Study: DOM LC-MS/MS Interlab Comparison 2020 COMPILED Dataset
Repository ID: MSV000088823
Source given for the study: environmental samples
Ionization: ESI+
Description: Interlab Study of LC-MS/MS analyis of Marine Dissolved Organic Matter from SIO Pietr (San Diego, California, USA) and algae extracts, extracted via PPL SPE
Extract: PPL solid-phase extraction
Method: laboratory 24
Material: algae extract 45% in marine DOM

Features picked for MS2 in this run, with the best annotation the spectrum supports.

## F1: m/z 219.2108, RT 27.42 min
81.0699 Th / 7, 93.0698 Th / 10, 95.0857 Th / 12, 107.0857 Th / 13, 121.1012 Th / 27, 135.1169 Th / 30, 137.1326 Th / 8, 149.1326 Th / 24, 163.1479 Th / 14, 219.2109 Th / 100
The ion is C16H27+. (p = 1.00).
Peak formulas, by exact mass: 81.0699 C6H9+; 93.0698 C7H9+; 95.0857 C7H11+; 107.0857 C8H11+; 121.1012 C9H13+; 135.1169 C10H15+; 137.1326 C10H17+; 149.1326 C11H17+; 163.1479 C12H19+; 219.2109 precursor

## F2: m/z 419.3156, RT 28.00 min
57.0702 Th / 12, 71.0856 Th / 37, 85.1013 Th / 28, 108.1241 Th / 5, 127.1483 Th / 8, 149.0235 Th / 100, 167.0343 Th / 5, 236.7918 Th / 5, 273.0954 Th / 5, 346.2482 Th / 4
Formula only (level 4): ion C26H43O4+; adduct uncertain.
Peak formulas, by exact mass: 57.0702 C4H9+; 71.0856 C5H11+; 85.1013 C6H13+; 127.1483 C9H19+; 149.0235 C8H5O3+; 167.0343 C8H7O4+

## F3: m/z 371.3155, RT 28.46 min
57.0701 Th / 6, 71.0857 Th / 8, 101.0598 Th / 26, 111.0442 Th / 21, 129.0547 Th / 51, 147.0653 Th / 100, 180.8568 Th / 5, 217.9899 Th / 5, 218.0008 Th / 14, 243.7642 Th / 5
C22H42O4, seen as [M+H]+. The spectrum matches Di(2-ethylhexyl) adipate, CCCCC(CC)COC(=O)CCCCC(=O)OCC(CC)CCCC (MSI level 2).
Peak formulas, by exact mass: 57.0701 C4H9+ (piece *CCCC); 71.0857 C5H11+; 101.0598 C5H9O2+; 111.0442 C6H7O2+; 129.0547 C6H9O3+; 147.0653 C6H11O4+

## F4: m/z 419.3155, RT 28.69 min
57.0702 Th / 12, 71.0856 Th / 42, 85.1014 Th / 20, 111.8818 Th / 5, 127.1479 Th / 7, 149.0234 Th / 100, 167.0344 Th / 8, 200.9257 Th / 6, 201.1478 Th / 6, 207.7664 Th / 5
Formula only (level 4): ion C26H43O4+; adduct uncertain.
Peak formulas, by exact mass: 57.0702 C4H9+; 71.0856 C5H11+; 85.1014 C6H13+; 127.1479 C9H19+; 149.0234 C8H5O3+; 167.0344 C8H7O4+; 201.1478 C11H21O3+

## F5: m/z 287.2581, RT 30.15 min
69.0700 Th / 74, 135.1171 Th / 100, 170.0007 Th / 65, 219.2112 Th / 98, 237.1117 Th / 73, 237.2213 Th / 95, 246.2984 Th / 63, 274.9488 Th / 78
Likely formula C17H34O3 ([M+H]+, ion C17H35O3+). Class: Fatty Acyls. (p = 0.95).
Peak formulas, by exact mass: 69.0700 C5H9+; 135.1171 C10H15+; 219.2112 C16H27+; 237.2213 C16H29O+
Chance of each structure for C17H34O3 [M+H]+: methyl 9-hydroxyhexadecanoate, CCCCCCCC(O)CCCCCCCC(=O)OC: 12%; methyl (S)-3-hydroxypalmitate, CCCCCCCCCCCCCC(O)CC(=O)OC: 6%; Methyl 16-hydroxyhexadecanoate, COC(=O)CCCCCCCCCCCCCCCO: 3%; methyl 11-hydroxyhexadecanoate, CCCCCC(O)CCCCCCCCCC(=O)OC: 3%; none of these: 76%

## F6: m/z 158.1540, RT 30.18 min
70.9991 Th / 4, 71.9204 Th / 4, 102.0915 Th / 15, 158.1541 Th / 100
Likely formula C9H19NO ([M+H]+, ion C9H20NO+). (p = 0.90).
Peak formulas, by exact mass: 102.0915 C5H12NO+; 158.1541 precursor

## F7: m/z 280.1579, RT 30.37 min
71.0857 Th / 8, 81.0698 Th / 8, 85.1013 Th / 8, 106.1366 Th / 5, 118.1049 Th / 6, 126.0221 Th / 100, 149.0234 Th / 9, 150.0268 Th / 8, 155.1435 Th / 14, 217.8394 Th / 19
Likely formula C12H25NO4S ([M+H]+, ion C12H26NO4S+). (p = 0.94).
Peak formulas, by exact mass: 71.0857 C5H11+; 81.0698 C6H9+; 85.1013 C6H13+; 126.0221 C2H8NO3S+; 155.1435 C10H19O+
Chance of each structure for C12H25NO4S [M+H]+: Tau-C10:0, CCCCCCCCCC(=O)NCCS(=O)(=O)O: 10%; none of these: 90%

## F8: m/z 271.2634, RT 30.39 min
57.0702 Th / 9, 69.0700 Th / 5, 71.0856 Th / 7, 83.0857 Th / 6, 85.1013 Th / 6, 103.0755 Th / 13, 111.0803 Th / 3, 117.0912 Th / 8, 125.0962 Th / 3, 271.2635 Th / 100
Likely formula C17H34O2 ([M+H]+, ion C17H35O2+). Class: Fatty Acyls. (p = 0.97).
Peak formulas, by exact mass: 57.0702 C4H9+; 69.0700 C5H9+; 71.0856 C5H11+; 83.0857 C6H11+; 85.1013 C6H13+; 103.0755 C5H11O2+; 111.0803 C7H11O+; 117.0912 C6H13O2+; 125.0962 C8H13O+; 271.2635 precursor
Chance of each structure for C17H34O2 [M+H]+: Methyl hexadecanoate, CCCCCCCCCCCCCCCC(=O)OC: 38%; none of these: 62%

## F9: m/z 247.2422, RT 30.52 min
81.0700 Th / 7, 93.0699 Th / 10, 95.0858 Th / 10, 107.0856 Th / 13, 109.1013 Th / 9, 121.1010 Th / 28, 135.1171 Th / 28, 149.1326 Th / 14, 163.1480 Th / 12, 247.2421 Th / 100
The ion is C18H31+. (p = 1.00).
Peak formulas, by exact mass: 81.0700 C6H9+; 93.0699 C7H9+; 95.0858 C7H11+; 107.0856 C8H11+; 109.1013 C8H13+; 121.1010 C9H13+; 135.1171 C10H15+; 149.1326 C11H17+; 163.1480 C12H19+; 247.2421 precursor

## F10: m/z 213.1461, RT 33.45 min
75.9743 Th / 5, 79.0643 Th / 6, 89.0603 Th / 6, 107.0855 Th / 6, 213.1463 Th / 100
Likely formula C10H22O3 ([M+Na]+, ion C10H22NaO3+). Another ion of the same compound would help confirm this. (p = 0.92).
Peak formulas, by exact mass: 89.0603 C4H9O2+; 107.0855 C8H11+; 213.1463 precursor

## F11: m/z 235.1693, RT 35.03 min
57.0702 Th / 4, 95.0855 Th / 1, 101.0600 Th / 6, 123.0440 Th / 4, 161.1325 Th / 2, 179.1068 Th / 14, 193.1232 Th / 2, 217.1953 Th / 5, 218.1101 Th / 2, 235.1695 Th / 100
Likely formula C15H22O2 ([M+H]+, ion C15H23O2+). (p = 0.98).
Peak formulas, by exact mass: 57.0702 C4H9+; 95.0855 C7H11+; 101.0600 C5H9O2+; 123.0440 C7H7O2+; 161.1325 C12H17+; 179.1068 C11H15O2+; 193.1232 C12H17O2+; 235.1695 precursor
Chance of each structure for C15H22O2 [M+H]+: 3,5-Ditert-butyl-4-hydroxybenzaldehyde, CC(C)(C)c1cc(C=O)cc(C(C)(C)C)c1O: 37%; 3,5-Di-tert-butylsalicylaldehyde, CC(C)(C)c1cc(C=O)c(O)c(C(C)(C)C)c1: 7%; none of these: 56%

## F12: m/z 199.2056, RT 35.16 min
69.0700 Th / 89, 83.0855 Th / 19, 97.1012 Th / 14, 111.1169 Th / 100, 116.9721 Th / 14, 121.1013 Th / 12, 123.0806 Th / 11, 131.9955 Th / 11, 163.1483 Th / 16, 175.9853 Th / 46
Likely formula C13H26O ([M+H]+, ion C13H27O+). (p = 0.96).
Peak formulas, by exact mass: 69.0700 C5H9+; 83.0855 C6H11+; 97.1012 C7H13+; 111.1169 C8H15+

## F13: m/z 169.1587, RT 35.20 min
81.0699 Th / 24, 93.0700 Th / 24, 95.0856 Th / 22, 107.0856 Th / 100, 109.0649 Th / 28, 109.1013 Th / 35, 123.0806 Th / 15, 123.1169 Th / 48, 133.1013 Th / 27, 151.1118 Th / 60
Likely formula C11H20O ([M+H]+, ion C11H21O+). (p = 0.90).
Peak formulas, by exact mass: 81.0699 C6H9+; 95.0856 C7H11+; 107.0856 C8H11+; 109.1013 C8H13+; 123.1169 C9H15+

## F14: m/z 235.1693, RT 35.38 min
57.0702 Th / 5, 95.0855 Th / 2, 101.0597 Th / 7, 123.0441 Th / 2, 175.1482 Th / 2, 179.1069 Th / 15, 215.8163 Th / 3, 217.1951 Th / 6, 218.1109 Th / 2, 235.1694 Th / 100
Likely formula C15H22O2 ([M+H]+, ion C15H23O2+). (p = 0.95).
Peak formulas, by exact mass: 57.0702 C4H9+; 95.0855 C7H11+; 101.0597 C5H9O2+; 123.0441 C7H7O2+; 175.1482 C13H19+; 179.1069 C11H15O2+; 235.1694 precursor

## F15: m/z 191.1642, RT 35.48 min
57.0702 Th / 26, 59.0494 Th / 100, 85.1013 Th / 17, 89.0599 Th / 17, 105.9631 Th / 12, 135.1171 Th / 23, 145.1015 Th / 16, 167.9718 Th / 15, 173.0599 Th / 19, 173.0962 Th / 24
Likely formula C10H22O3 ([M+H]+, ion C10H23O3+). (p = 0.94).
Peak formulas, by exact mass: 57.0702 C4H9+; 59.0494 C3H7O+; 85.1013 C6H13+; 89.0599 C4H9O2+

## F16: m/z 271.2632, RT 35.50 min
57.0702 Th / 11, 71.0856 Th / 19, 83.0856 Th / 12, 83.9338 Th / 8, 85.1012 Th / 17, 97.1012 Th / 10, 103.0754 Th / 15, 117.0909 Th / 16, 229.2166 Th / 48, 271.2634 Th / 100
Likely formula C17H34O2 ([M+H]+, ion C17H35O2+). (p = 0.93).
Peak formulas, by exact mass: 57.0702 C4H9+; 71.0856 C5H11+; 83.0856 C6H11+; 85.1012 C6H13+; 97.1012 C7H13+; 103.0754 C5H11O2+; 117.0909 C6H13O2+; 229.2166 C14H29O2+; 271.2634 precursor
Chance of each structure for C17H34O2 [M+H]+: Isopropyl myristate, CCCCCCCCCCCCCC(=O)OC(C)C: 25%; Propyl tetradecanoate, CCCCCCCCCCCCCC(=O)OCCC: 6%; none of these: 69%

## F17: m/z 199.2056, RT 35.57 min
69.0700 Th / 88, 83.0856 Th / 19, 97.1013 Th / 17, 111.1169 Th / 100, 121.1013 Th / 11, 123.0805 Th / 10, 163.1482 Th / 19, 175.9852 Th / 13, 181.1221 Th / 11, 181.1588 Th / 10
Likely formula C13H26O ([M+H]+, ion C13H27O+). (p = 0.96).
Peak formulas, by exact mass: 69.0700 C5H9+; 83.0856 C6H11+; 97.1013 C7H13+; 111.1169 C8H15+

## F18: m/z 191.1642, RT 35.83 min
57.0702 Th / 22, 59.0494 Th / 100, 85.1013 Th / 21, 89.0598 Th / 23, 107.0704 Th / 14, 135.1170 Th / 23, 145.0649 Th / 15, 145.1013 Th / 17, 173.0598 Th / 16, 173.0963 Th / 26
Likely formula C10H22O3 ([M+H]+, ion C10H23O3+). (p = 0.95).
Peak formulas, by exact mass: 57.0702 C4H9+; 59.0494 C3H7O+; 85.1013 C6H13+; 89.0598 C4H9O2+; 107.0704 C4H11O3+

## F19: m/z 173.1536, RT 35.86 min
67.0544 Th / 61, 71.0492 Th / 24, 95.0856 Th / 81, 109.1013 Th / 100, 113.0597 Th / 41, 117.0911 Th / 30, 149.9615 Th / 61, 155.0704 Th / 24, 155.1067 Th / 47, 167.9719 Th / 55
Likely formula C10H20O2 ([M+H]+, ion C10H21O2+). (p = 0.95).
Peak formulas, by exact mass: 67.0544 C5H7+; 71.0492 C4H7O+; 95.0856 C7H11+; 109.1013 C8H13+; 117.0911 C6H13O2+

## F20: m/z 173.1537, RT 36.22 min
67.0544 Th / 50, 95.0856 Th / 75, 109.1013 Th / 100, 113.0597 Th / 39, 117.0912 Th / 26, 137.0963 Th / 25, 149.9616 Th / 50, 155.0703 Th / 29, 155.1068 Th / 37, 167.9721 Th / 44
Likely formula C10H20O2 ([M+H]+, ion C10H21O2+). (p = 0.95).
Peak formulas, by exact mass: 67.0544 C5H7+; 95.0856 C7H11+; 109.1013 C8H13+; 117.0912 C6H13O2+
